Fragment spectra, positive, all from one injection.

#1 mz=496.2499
70.0654 16 C4H8N+
74.0602 25 C3H8NO+
85.0284 11 C4H5O2+
86.0964 67 C5H12N+
91.8879 10
101.0711 18 C4H9N2O+
110.0715 16 C5H8N3+
116.0707 34 C5H10NO2+
136.0759 10 C8H10NO+
143.1181 12 C7H15N2O+
183.1495 10 C10H19N2O+
187.1444 100 C9H19N2O2+
188.1479 14
211.1444 20 C11H19N2O2+
215.1392 36 C10H19N2O3+
229.1547 83 C11H21N2O3+
233.1490 12 C10H21N2O4+
239.1392 21 C12H19N2O3+
257.1491 20 C12H21N2O4+
295.1653 10
313.1760 11 C15H25N2O5+
433.6895 10
Annotation: Likely formula C20H37N3O11 ([M+H]+, ion C20H38N3O11+). It comes off at 76 s.

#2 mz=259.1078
72.0810 4
84.0445 33 C4H6NO+
84.0809 5 C5H10N+
86.0965 8
104.0529 2
105.0701 2
120.0810 100 C8H10N+
121.0844 7
125.0712 4
129.1025 3
130.0501 2
132.1023 4
150.0583 4
167.0817 5 C8H11N2O2+ loss of C6H4O
186.0919 8 C12H12NO+ loss of C2H3NO2
197.1288 16
213.0873 2
231.1128 23 C13H15N2O2+ loss of CO
232.1158 3
242.0807 2
243.1341 3
259.1072 11 C14H15N2O3+ (precursor)
Annotation: Ion formula C14H15N2O3+; adduct and structure open. It comes off at 79 s.

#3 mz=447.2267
70.0654 49 C4H8N+
71.0687 4
72.0811 14 C4H10N+
84.0444 12 C4H6NO+
84.0810 7 C5H10N+
86.0965 32 C5H12N+
102.0551 12 C4H8NO2+
110.0714 6 C5H8N3+
116.0709 5 C5H10NO2+
127.0865 6 C6H11N2O+
129.1025 9 C6H13N2O+
130.0503 13 C5H8NO3+
147.0766 10 C5H11N2O3+
148.0803 6
157.1337 11 C8H17N2O+
166.0533 26 C5H12NO3S+
175.0901 5 C7H15N2OS+
199.1082 14 C9H15N2O3+
240.9988 4
243.1333 8 C11H19N2O4+
263.1060 100 C10H19N2O4S+
385.1082 4
Annotation: Likely formula C19H34N4O6S ([M+H]+, ion C19H35N4O6S+). It comes off at 82 s.

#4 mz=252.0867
60.0448 3
69.0338 3
72.0811 3
84.0808 5 C5H10N+
86.0965 8
120.0446 4
120.0810 5 C8H10N+
129.1024 5
146.0603 3
146.0968 3
166.0862 4 C9H12NO2+ loss of C3H2O3
188.0709 24 C11H10NO2+ loss of CH2O2 + H2O
192.1022 4
195.1136 4
203.0584 2
204.0658 11 C11H10NO3+ loss of CH4O2
205.0733 3
206.1177 11
234.0760 100 C12H12NO4+ loss of H2O
235.0795 14
236.0921 3
252.0866 14 C12H14NO5+ (precursor)
Annotation: Likely formula C12H13NO5 ([M+H]+, ion C12H14NO5+). It comes off at 86 s.
Possible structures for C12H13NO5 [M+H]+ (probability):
- 2,3-bis(hydroxymethyl)-5-methoxy-1-methylindole-4,7-dione, COC1=CC(=O)c2c(c(CO)c(CO)n2C)C1=O: 10%
- 2-(1,3-benzoxazol-2-yl)-5-(hydroxymethyl)oxolane-3,4-diol, OCC1OC(c2nc3ccccc3o2)C(O)C1O: 4%
- none of these: 86%

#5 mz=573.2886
60.0740 6
70.0654 100 C4H8N+
71.0688 7
72.0810 20 C4H10N+
86.0965 32 C5H12N+
87.0554 7 C3H7N2O+
140.1793 6
146.0411 6
170.1306 6
187.1083 7 C8H15N2O3+
197.1288 9 C10H17N2O2+
199.1084 34 C9H15N2O3+
214.1190 7 C9H16N3O3+
221.0729 6
227.1027 68 C10H15N2O4+
228.0621 6 C8H10N3O5+
298.0707 7 C16H12NO5+
330.8132 6
343.1623 8 C14H23N4O6+
401.8909 6
411.0498 6
533.5403 7
Annotation: Likely formula C24H40N6O10 ([M+H]+, ion C24H41N6O10+). Class: Polypeptides. It comes off at 94 s.
Possible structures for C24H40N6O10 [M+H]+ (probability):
- CC(C)CC(NC(=O)C(CCC(=O)O)NC(=O)C1CCCN1)C(=O)NC(CC(N)=O)C(=O)NC(C(=O)O)C(C)O (in silico): 9%
- CCC(C)C(NC(=O)C(CCC(=O)O)NC(=O)C1CCCN1)C(=O)NC(CC(N)=O)C(=O)NC(C(=O)O)C(C)O (in silico): 3%
- none of these: 88%

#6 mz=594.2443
56.0500 4
70.0655 3
84.0446 4 C4H6NO+
86.0965 11 C5H12N+
110.0715 3
127.0869 9 C6H11N2O+
132.1020 15 C6H14NO2+
138.0553 100 C7H8NO2+
139.0587 3
155.0815 13 C7H11N2O2+
175.1352 3
199.0717 4
202.0533 12 C8H12NO3S+
219.0797 14
245.0773 4 C9H13N2O6+
246.0805 3
247.1285 3
264.8177 3
284.1230 3
348.1220 6 C13H22N3O6S+
536.7751 3
541.4558 4
Annotation: Likely formula C23H39N5O11S ([M+H]+, ion C23H40N5O11S+). It comes off at 95 s.

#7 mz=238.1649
65.0403 5
69.0702 6 C5H9+
70.0654 16
72.0810 8
84.0809 9
86.0965 34
87.0439 6 C4H7O2+
89.0598 96 C4H9O2+
110.0714 12
118.8465 5
120.0809 23
133.0862 100 C6H13O3+
166.0501 6
221.1383 31 C10H21O5+ loss of NH3
222.1419 6
231.9090 5
234.1237 10
238.1655 6 C10H24NO5+ (precursor)
Annotation: Ion formula C10H24NO5+; adduct and structure open. It comes off at 111 s.

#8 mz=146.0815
71.0494 30 C4H7O+ loss of C2H5NO2
72.0810 21 C4H10N+ loss of C2H2O3
80.0496 18 C5H6N+ loss of CH6O3
81.0336 77 C5H5O+ loss of CH7NO2
82.0653 29 C5H8N+ loss of CH2O2 + H2O
83.0492 52 C5H7O+ loss of CH5NO2
84.0445 25 C4H6NO+ loss of C2H6O2
84.0809 81 C5H10N+ loss of CH2O3
85.0285 27 C4H5O2+ loss of C2H7NO
86.0601 18 C4H8NO+ loss of C2H4O2
99.0441 100 C5H7O2+ loss of CH5NO
100.0757 15 C5H10NO+ loss of CH2O2
100.1121 63
110.0601 52 C6H8NO+ loss of 2 H2O
111.0441 50 C6H7O2+ loss of H2O + NH3
122.0192 17
123.9647 14
127.0391 20
128.0708 69 C6H10NO2+ loss of H2O
129.0547 37 C6H9O3+ loss of NH3
130.0865 34
146.0813 87 C6H12NO3+ (precursor)
Annotation: Ion formula probably C6H12NO3+. It comes off at 114 s.

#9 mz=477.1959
70.0654 51 C4H8N+
72.0810 15 C4H10N+
84.0445 11 C4H6NO+
84.0809 13 C5H10N+
86.0965 30 C5H12N+
110.0714 21 C5H8N3+
129.1024 11 C6H13N2O+
138.0528 32 C5H9NNaO2+
140.0685 15 C5H11NNaO2+
147.0769 8 C5H11N2O3+
156.0769 7 C6H10N3O2+
214.0535 7
229.1544 21 C11H21N2O3+
235.0688 33 C9H12N2NaO4+
237.1209 100 C10H18N2NaO3+
238.1247 14
244.1286 9
263.0638 35 C10H12N2NaO5+
281.0742 30 C10H14N2NaO6+
378.1273 56 C15H21N3NaO7+ loss of C5H9NO
379.1314 9
477.1956 98 C20H30N4NaO8+ (precursor)
Annotation: Ion formula C20H30N4NaO8+; adduct and structure open. May be an in-source fragment. It comes off at 125 s.

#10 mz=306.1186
69.0703 5 C5H9+
70.0654 62 C4H8N+
72.0811 31 C4H10N+
84.0809 19 C5H10N+
86.0965 100 C5H12N+
87.0998 6
110.0716 10
112.0758 18 C6H10NO+
112.0870 9
116.0708 11 C5H10NO2+
128.0344 16 C5H6NO3+
129.0184 12 C5H5O4+
129.1024 12
132.1021 18 C6H14NO2+
160.0950 4
174.0395 4 C6H8NO5+
188.0710 4 C11H10NO2+
196.0973 27 C10H14NO3+
214.1077 6 C10H16NO4+ loss of C2H4O4
224.0917 13 C11H14NO4+ loss of CH6O4
242.1022 18 C11H16NO5+ loss of CH2O2 + H2O
260.1129 20 C11H18NO6+ loss of CH2O2
Annotation: Ion formula C12H20NO8+; adduct and structure open. Class: Carboxylic acids and derivatives. It comes off at 136 s.

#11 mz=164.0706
83.0492 1 C5H7O+ loss of C4H3NO
85.0285 1 C4H5O2+ loss of C5H5N
91.8881 1
91.8911 1
108.0444 1 C6H6NO+ loss of C3H4O
111.0443 1 C6H7O2+ loss of C3H3N
120.0809 11 C8H10N+ loss of CO2
128.0708 1
129.0548 1
136.0761 2 C8H10NO+ loss of CO
146.0603 2 C9H8NO+ loss of H2O
146.0812 1
149.0474 1
164.0706 100 C9H10NO2+ (precursor)
Annotation: Likely formula C9H9NO2 ([M+H]+, ion C9H10NO2+). It comes off at 137 s.

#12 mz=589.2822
70.0655 44 C4H8N+
72.0811 27 C4H10N+
84.0445 22 C4H6NO+
84.0808 11 C5H10N+
86.0965 44 C5H12N+
102.0551 11 C4H8NO2+
110.0716 9 C5H8N3+
116.0709 9 C5H10NO2+
127.0869 10 C6H11N2O+
129.1025 10 C6H13N2O+
132.1023 15 C6H14NO2+
142.0866 7 C7H12NO2+
147.0768 7 C5H11N2O3+
183.1496 11 C10H19N2O+
187.1081 100 C8H15N2O3+
188.1121 8
212.0918 8 C10H14NO4+
215.1026 30 C9H15N2O4+
226.0823 7 C9H12N3O4+
229.1184 14 C10H17N2O4+
246.1449 12 C10H20N3O4+
294.1446 13 C14H20N3O4+
Annotation: Likely formula C24H40N6O11 ([M+H]+, ion C24H41N6O11+). It comes off at 140 s.

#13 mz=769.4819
70.0654 38 C4H8N+
71.0687 1
72.0811 1
86.0965 5 C5H12N+
127.0868 6 C6H11N2O+
143.1181 1
155.0816 8 C7H11N2O2+
169.1337 4
171.1130 2
215.1391 100 C10H19N2O3+
216.1427 9
268.1655 2
272.1604 11 C12H22N3O4+
273.1645 1
339.2392 2
367.2344 2
385.2445 28
386.2480 6
Annotation: Ion formula C36H65N8O10+; adduct and structure open. It comes off at 141 s.
Possible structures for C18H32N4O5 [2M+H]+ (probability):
- CC(C)CC(N)C(=O)NCC(=O)N1CCCC1C(=O)NC(C(=O)O)C(C)C (in silico): 11%
- CCC(C)C(N)C(=O)NCC(=O)N1CCCC1C(=O)NC(C(=O)O)C(C)C (in silico): 9%
- none of these: 80%

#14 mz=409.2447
70.0654 100 C4H8N+
71.0687 10
72.0810 10 C4H10N+
83.0605 13 C4H7N2+
84.0445 5 C4H6NO+
84.0809 5 C5H10N+
86.0965 17 C5H12N+
130.0502 8 C5H8NO3+
139.1233 51 C8H15N2+
147.0766 16 C5H11N2O3+
153.1023 8 C8H13N2O+
167.1180 28 C9H15N2O+
169.1336 9 C9H17N2O+
195.1133 41 C10H15N2O2+
196.1167 4
197.1289 7 C10H17N2O2+
215.1391 26 C10H19N2O3+
227.1027 5 C10H15N2O4+
244.1292 19 C10H18N3O4+
245.1329 8
298.1762 5 C14H24N3O4+
321.1812 4
Annotation: Likely formula C20H32N4O5 ([M+H]+, ion C20H33N4O5+). It comes off at 147 s.
Possible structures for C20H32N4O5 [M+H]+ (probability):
- CC(C)C(NC(=O)C1CCCN1C(=O)C1CCCN1C(=O)C1CCCN1)C(=O)O (in silico): 8%
- CC(C)C(NC(=O)C1CCCN1C(=O)C1CCCN1)C(=O)N1CCCC1C(=O)O (in silico): 5%
- none of these: 87%

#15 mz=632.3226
70.0655 70 C4H8N+
71.0689 4
72.0812 9 C4H10N+
84.0445 9 C4H6NO+
84.0809 25 C5H10N+
86.0966 29 C5H12N+
102.0553 5 C4H8NO2+
104.0531 4
110.0714 12 C5H8N3+
127.0869 14 C6H11N2O+
129.1025 100 C6H13N2O+
130.0504 3
130.1064 4
132.1026 5 C6H14NO2+
153.1028 3
188.0714 4
205.0978 6 C11H13N2O2+
215.1394 7 C10H19N2O3+
243.1344 8 C11H19N2O4+
244.1294 3
302.1500 27
303.1544 4
Annotation: Ion formula C30H46N7O6S+; adduct and structure open. Class: Polypeptides. It comes off at 150 s.

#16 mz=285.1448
70.0654 9 C4H8N+
72.0811 4 C4H10N+
86.0965 21 C5H12N+
91.8906 4
98.0603 6 C5H8NO+
110.0604 5 C6H8NO+
126.0552 18 C6H8NO2+
128.1074 5 C7H14NO+
137.0714 3
155.0817 7 C7H11N2O2+
183.0771 4
193.1340 100 C11H17N2O+ loss of C2H4O4
194.1371 9
221.1285 68 C12H17N2O2+ loss of CH2O2 + H2O
222.1319 10
223.0871 6
239.1390 43 C12H19N2O3+ loss of CH2O2
240.1428 3
267.1132 36
267.1344 36 C13H19N2O4+ loss of H2O
268.1165 7
268.1382 4
Annotation: Likely formula C13H20N2O5 ([M+H]+, ion C13H21N2O5+). It comes off at 158 s.

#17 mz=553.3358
70.0654 100 C4H8N+
71.0688 4
86.0965 16 C5H12N+
87.0554 20 C3H7N2O+
167.0817 6 C8H11N2O2+
183.1496 13 C10H19N2O+
184.1084 6 C8H14N3O2+
195.0770 6 C9H11N2O3+
211.1444 12 C11H19N2O2+
212.0743 19
212.1032 26 C9H14N3O3+
229.1547 62 C11H21N2O3+
230.1584 6
239.1390 3
245.1132 5 C10H17N2O5+
255.1163 9 C20H15+
267.1342 4 C13H19N2O4+
283.1110 5
309.1442 7 C15H21N2O5+
325.1871 9 C15H25N4O4+
440.2504 3
553.3352 4 C26H45N6O7+ (precursor)
Annotation: Likely formula C26H44N6O7 ([M+H]+, ion C26H45N6O7+). It comes off at 159 s.

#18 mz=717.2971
70.0654 68 C4H8N+
71.0687 3
72.0811 2
86.0965 5 C5H12N+
120.0810 18 C8H10N+
121.0844 1
129.1025 2
136.0760 11 C8H10NO+
148.0605 3
156.0658 3
160.0758 1
162.0913 21 C10H12NO+
178.0862 2
227.1027 2
245.1132 100 C10H17N2O5+
246.1168 11
264.1233 4
283.1447 3
325.1546 8 C19H21N2O3+
326.1580 2
353.1497 2
409.1761 2
Annotation: Ion formula C34H45N4O13+; adduct and structure open. It comes off at 166 s.

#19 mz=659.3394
70.0654 100 C4H8N+
71.0688 4
72.0811 4
86.0965 7 C5H12N+
120.0810 30 C8H10N+
121.0842 2
141.1026 34 C7H13N2O+
169.0973 24 C8H13N2O2+
183.1133 4
183.1495 6 C10H19N2O+
199.1082 20 C9H15N2O3+
211.1442 3
217.1336 7 C13H17N2O+
227.1026 25 C10H15N2O4+
228.1063 3
229.1183 11 C10H17N2O4+
245.1133 3
245.1285 4 C14H17N2O2+
316.1657 2
328.2228 2
344.1815 27 C15H26N3O6+
345.1848 4
Annotation: Ion formula C32H47N6O9+; adduct and structure open. Class: Carboxylic acids and derivatives. It comes off at 172 s.

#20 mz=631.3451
70.0654 100 C4H8N+
71.0688 5
72.0811 5 C4H10N+
84.0809 3
86.0965 29 C5H12N+
89.0597 4
91.8898 5
104.0530 4
120.0810 14 C8H10N+
127.0868 35 C6H11N2O+
155.0816 31 C7H11N2O2+
166.0976 3
183.1496 65 C10H19N2O+
184.1530 5
211.1443 26 C11H19N2O2+
215.1391 8 C10H19N2O3+
217.1335 5 C13H17N2O+
229.1547 5 C11H21N2O3+
284.1390 6 C16H18N3O2+
312.1918 4
330.2025 20 C15H28N3O5+
331.2056 5
Annotation: Ion formula C31H47N6O8+; adduct and structure open. It comes off at 173 s.

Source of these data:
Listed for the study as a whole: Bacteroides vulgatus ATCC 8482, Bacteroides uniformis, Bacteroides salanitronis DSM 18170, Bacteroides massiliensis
Mass spectrometer: Q Exactive
Preparation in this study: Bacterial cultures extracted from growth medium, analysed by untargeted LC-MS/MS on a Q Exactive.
Treatment: no bile acids (control)
Time: 0 h
Material: bacterial culture
Strain: Lactobacillus johnsonii
Study: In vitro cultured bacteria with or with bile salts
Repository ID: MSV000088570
